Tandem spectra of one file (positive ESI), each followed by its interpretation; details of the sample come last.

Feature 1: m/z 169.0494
strong (>30%): 109.0283 [C6H5O2+ loss of C2H4O2] 141.0544 [C7H9O3+ loss of CO] 169.0493 [precursor]
medium (5-30%): 109.0647 111.0439 [C6H7O2+ loss of C2H2O2] 123.0803 126.0310 [C6H6O3+•] 151.0751 154.0258
weak (<5%): 55.0181 68.9970 81.0334 [C5H5O+ loss of C3H4O3] 81.0698 [C6H9+ loss of C2O4] 83.0490 95.0490 95.0854 99.0441 105.0699 107.0854 110.0311 111.0073 125.0595 127.0397 128.9506 133.0646 137.0232 141.0904 142.0578 146.9612 151.0387
Call: The ion is C8H9O4+. tR 1.5 min.

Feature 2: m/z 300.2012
strong (>30%): 89.0595 [C4H9O2+] 133.0857 [C6H13O3+] 283.1746 [C12H27O7+ loss of NH3]
medium (5-30%): 177.1118 281.1352
weak (<5%): 87.0440 90.0627 107.0702 116.0702 134.0889 151.0961 195.1226 239.1483 251.1249 282.1394 284.1781
Call: Best structure, with high confidence: Hexaethylene glycol, OCCOCCOCCOCCOCCOCCO (C12H26O7, [M+NH4]+). Class: Organooxygen compounds. tR 1.6 min.
Possible structures for C12H26O7 [M+NH4]+ (probability): Hexaethylene glycol, OCCOCCOCCOCCOCCOCCO (0.94); not listed (0.06)

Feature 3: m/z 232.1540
strong (>30%): 142.1225 [C8H16NO+ loss of C3H6O3] 179.1063 [C11H15O2+ loss of 2 H2O + NH3] 188.1279 [C9H18NO3+ loss of C2H4O] 197.1169 [C11H17O3+ loss of H2O + NH3]
medium (5-30%): 71.0491 [C4H7O+] 76.0395 [C2H6NO2+] 93.0697 [C7H9+] 95.0856 [C7H11+] 107.0490 [C7H7O+] 111.0803 [C7H11O+] 125.0596 [C7H9O2+] 137.0597 [C8H9O2+ loss of C3H13NO2] 139.1116 [C9H15O+ loss of C2H7NO3] 161.0956 [C11H13O+ loss of H9NO3] 167.9508 173.0955 180.1099 191.0678 215.0697
weak (<5%): 60.0446 69.0699 81.0698 83.0490 95.0491 97.0283 109.0648 119.0852 123.0803 133.1008 151.1119 174.1271 180.0436 186.1488 191.0336 215.0505 215.0897
Call: The ion is C11H22NO4+. tR 1.6 min.

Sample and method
Source given for the study: built environment
Instrument: Q Exactive
Sample metadata: surface location: elevatorFloor; method: C18 positive ESI Q Exactive Plus; setting: teaching building; material: cloth surface swab; extract: 50% ethanol
Dataset: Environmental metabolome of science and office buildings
